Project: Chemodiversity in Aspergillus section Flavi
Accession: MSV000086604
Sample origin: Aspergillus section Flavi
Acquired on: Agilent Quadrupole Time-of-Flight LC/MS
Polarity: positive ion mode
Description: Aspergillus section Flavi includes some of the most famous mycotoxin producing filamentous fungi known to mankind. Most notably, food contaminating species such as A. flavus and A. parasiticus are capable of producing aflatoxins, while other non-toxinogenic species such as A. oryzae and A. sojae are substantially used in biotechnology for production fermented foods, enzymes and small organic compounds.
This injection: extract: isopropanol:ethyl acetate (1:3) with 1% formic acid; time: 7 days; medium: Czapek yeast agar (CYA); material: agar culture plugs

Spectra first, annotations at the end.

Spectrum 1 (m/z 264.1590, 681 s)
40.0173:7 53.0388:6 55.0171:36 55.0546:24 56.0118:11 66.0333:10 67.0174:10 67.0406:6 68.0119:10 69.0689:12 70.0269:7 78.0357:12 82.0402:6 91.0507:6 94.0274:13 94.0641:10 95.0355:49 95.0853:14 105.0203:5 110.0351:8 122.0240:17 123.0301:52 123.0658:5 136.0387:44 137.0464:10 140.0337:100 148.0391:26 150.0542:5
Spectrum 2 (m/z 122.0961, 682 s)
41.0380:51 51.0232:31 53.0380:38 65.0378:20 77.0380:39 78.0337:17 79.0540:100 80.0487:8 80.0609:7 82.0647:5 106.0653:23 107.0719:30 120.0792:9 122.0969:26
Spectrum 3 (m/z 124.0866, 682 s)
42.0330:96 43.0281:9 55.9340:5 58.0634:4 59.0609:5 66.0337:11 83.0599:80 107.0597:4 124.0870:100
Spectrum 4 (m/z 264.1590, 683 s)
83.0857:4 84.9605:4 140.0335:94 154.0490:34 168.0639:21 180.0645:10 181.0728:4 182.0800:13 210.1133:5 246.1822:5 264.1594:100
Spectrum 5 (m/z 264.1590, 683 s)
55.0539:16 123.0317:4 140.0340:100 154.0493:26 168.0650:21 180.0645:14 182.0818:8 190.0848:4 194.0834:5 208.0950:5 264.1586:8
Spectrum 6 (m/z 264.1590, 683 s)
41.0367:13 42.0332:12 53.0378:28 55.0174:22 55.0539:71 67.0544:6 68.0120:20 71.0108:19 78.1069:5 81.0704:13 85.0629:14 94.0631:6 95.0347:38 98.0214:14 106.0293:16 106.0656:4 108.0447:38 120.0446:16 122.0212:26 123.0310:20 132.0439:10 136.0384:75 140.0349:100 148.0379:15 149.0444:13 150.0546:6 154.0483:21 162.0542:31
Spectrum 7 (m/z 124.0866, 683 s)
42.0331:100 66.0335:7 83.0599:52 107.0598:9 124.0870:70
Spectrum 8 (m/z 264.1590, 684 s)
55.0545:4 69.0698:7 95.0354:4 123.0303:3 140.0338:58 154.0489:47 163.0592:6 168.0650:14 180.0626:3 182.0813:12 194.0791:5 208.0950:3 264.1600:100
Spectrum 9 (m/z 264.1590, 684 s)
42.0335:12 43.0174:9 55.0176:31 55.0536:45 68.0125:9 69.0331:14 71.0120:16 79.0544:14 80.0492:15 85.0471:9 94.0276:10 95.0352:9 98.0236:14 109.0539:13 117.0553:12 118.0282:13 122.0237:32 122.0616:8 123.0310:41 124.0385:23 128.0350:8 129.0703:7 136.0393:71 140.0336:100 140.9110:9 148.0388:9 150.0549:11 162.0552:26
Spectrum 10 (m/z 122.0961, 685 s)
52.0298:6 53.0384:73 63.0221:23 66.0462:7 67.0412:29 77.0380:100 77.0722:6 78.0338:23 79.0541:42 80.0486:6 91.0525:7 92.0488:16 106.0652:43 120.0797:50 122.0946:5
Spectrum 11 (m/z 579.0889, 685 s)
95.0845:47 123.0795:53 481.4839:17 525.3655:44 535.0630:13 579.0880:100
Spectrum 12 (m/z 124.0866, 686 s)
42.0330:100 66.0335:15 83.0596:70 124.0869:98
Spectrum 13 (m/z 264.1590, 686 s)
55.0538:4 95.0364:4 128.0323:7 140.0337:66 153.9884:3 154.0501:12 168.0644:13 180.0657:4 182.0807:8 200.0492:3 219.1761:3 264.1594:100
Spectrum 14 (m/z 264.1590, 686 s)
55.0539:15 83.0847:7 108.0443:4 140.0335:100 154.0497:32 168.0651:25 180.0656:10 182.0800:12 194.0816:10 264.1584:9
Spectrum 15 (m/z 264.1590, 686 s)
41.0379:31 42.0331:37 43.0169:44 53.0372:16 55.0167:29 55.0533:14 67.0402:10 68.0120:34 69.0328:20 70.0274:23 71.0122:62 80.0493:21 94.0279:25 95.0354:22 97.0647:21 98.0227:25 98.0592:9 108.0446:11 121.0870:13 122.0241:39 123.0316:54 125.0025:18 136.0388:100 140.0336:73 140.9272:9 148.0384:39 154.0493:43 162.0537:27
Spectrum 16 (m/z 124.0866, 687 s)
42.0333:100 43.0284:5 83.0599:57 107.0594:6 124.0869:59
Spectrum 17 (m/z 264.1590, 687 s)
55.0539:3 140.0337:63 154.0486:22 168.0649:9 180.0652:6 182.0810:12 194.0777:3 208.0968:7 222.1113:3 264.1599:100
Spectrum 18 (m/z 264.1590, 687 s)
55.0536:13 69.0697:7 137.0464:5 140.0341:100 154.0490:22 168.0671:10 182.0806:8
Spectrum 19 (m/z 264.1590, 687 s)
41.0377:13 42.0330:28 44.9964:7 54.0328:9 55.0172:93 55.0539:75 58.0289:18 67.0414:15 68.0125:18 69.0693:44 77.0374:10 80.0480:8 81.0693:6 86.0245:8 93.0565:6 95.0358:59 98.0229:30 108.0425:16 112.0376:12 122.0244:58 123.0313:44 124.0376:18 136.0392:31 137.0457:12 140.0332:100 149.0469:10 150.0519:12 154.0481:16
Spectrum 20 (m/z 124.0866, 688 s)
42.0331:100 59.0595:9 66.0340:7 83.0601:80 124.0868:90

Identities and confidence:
1 (264.1590): Ion C15H22NO3+, likely [M+H]+ of C15H21NO3; structure open.
Structure candidates for C15H21NO3 [M+H]+, most likely first: Pyridoxatin, C=CC1CC(C)CC(C)C1c1c(O)ccn(O)c1=O 0.48; C=C(C)C1CCC(C)CC1c1c(O)ccn(O)c1=O 0.06; CC1CCC2C(C1)c1c(ccn(O)c1=O)OC2(C)C 0.06; none of these 0.40
2 (122.0961): Ion C8H12N+, likely [M+H]+ of C8H11N; structure open. Likely class: Pyridines and derivatives.
Structure candidates for C8H11N [M+H]+, most likely first: 2,4,6-Trimethylpyridine, Cc1cc(C)nc(C)c1 0.28; 2,3,6-trimethylpyridine, Cc1ccc(C)c(C)n1 0.06; none of these 0.66
3 (124.0866): Ion formula C6H10N3+; adduct and structure open.
4 (264.1590): Ion C15H22NO3+, likely [M+H]+ of C15H21NO3; structure open.
Structure candidates for C15H21NO3 [M+H]+, most likely first: Pyridoxatin, C=CC1CC(C)CC(C)C1c1c(O)ccn(O)c1=O 0.38; CC1CCC2C(C1)c1c(ccn(O)c1=O)OC2(C)C 0.11; C=C(C)C1CCC(C)CC1c1c(O)ccn(O)c1=O 0.07; CC1CC(C)C2c3c(ccn(O)c3=O)OC(C)C2C1 (in silico) 0.05; none of these 0.39
5 (264.1590): Ion C15H22NO3+, likely [M+H]+ of C15H21NO3; structure open.
Structure candidates for C15H21NO3 [M+H]+, most likely first: Pyridoxatin, C=CC1CC(C)CC(C)C1c1c(O)ccn(O)c1=O 0.38; CC1CCC2C(C1)c1c(ccn(O)c1=O)OC2(C)C 0.11; C=C(C)C1CCC(C)CC1c1c(O)ccn(O)c1=O 0.07; CC1CC(C)C2c3c(ccn(O)c3=O)OC(C)C2C1 (in silico) 0.05; none of these 0.39
6 (264.1590): Ion C15H22NO3+, likely [M+H]+ of C15H21NO3; structure open.
Structure candidates for C15H21NO3 [M+H]+, most likely first: Pyridoxatin, C=CC1CC(C)CC(C)C1c1c(O)ccn(O)c1=O 0.48; C=C(C)C1CCC(C)CC1c1c(O)ccn(O)c1=O 0.06; CC1CCC2C(C1)c1c(ccn(O)c1=O)OC2(C)C 0.06; none of these 0.40
7 (124.0866): Ion formula C6H10N3+; adduct and structure open.
8 (264.1590): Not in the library, but it fragments like 2-hydroxy-6,6a,8,10-tetramethyl-6,7,8,9,10,10a-hexahydroisochromeno[4,3-c]pyridin-1-one (CC1CC(C)C2c3c(ccn(O)c3=O)OC(C)C2(C)C1) offset by -14.0157 = -CH2. (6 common, 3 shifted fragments) Formula C15H21NO3, [M+H]+. Most simply one CH2 fewer (demethylated form or lower homolog), position undetermined. The link is tentative.
9 (264.1590): Ion C15H22NO3+, likely [M+H]+ of C15H21NO3; structure open.
Structure candidates for C15H21NO3 [M+H]+, most likely first: Pyridoxatin, C=CC1CC(C)CC(C)C1c1c(O)ccn(O)c1=O 0.48; C=C(C)C1CCC(C)CC1c1c(O)ccn(O)c1=O 0.06; CC1CCC2C(C1)c1c(ccn(O)c1=O)OC2(C)C 0.06; none of these 0.40
10 (122.0961): Ion formula C8H12N+; adduct and structure open. Likely class: Pyridines and derivatives.
11 (579.0889): No confident match or formula.
12 (124.0866): Ion formula C6H10N3+; adduct and structure open.
13 (264.1590): Ion C15H22NO3+, likely [M+H]+ of C15H21NO3; structure open.
Structure candidates for C15H21NO3 [M+H]+, most likely first: Pyridoxatin, C=CC1CC(C)CC(C)C1c1c(O)ccn(O)c1=O 0.38; CC1CCC2C(C1)c1c(ccn(O)c1=O)OC2(C)C 0.11; C=C(C)C1CCC(C)CC1c1c(O)ccn(O)c1=O 0.07; CC1CC(C)C2c3c(ccn(O)c3=O)OC(C)C2C1 (in silico) 0.05; none of these 0.39
14 (264.1590): Ion formula C15H22NO3+; adduct and structure open.
15 (264.1590): Ion C15H22NO3+, likely [M+H]+ of C15H21NO3; structure open.
Structure candidates for C15H21NO3 [M+H]+, most likely first: Pyridoxatin, C=CC1CC(C)CC(C)C1c1c(O)ccn(O)c1=O 0.48; C=C(C)C1CCC(C)CC1c1c(O)ccn(O)c1=O 0.06; CC1CCC2C(C1)c1c(ccn(O)c1=O)OC2(C)C 0.06; none of these 0.40
16 (124.0866): Ion formula C6H10N3+; adduct and structure open.
17 (264.1590): Ion C15H22NO3+, likely [M+H]+ of C15H21NO3; structure open.
Structure candidates for C15H21NO3 [M+H]+, most likely first: Pyridoxatin, C=CC1CC(C)CC(C)C1c1c(O)ccn(O)c1=O 0.38; CC1CCC2C(C1)c1c(ccn(O)c1=O)OC2(C)C 0.11; C=C(C)C1CCC(C)CC1c1c(O)ccn(O)c1=O 0.07; CC1CC(C)C2c3c(ccn(O)c3=O)OC(C)C2C1 (in silico) 0.05; none of these 0.39
18 (264.1590): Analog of 2-hydroxy-6,6a,8,10-tetramethyl-6,7,8,9,10,10a-hexahydroisochromeno[4,3-c]pyridin-1-one (CC1CC(C)C2c3c(ccn(O)c3=O)OC(C)C2(C)C1); mass difference -14.0157, -CH2. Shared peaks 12, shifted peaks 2. Likely C15H21NO3, observed as [M+H]+. The link is tentative.
19 (264.1590): Ion C15H22NO3+, likely [M+H]+ of C15H21NO3; structure open.
Structure candidates for C15H21NO3 [M+H]+, most likely first: Pyridoxatin, C=CC1CC(C)CC(C)C1c1c(O)ccn(O)c1=O 0.48; C=C(C)C1CCC(C)CC1c1c(O)ccn(O)c1=O 0.06; CC1CCC2C(C1)c1c(ccn(O)c1=O)OC2(C)C 0.06; none of these 0.40
20 (124.0866): Ion formula C6H10N3+; adduct and structure open.
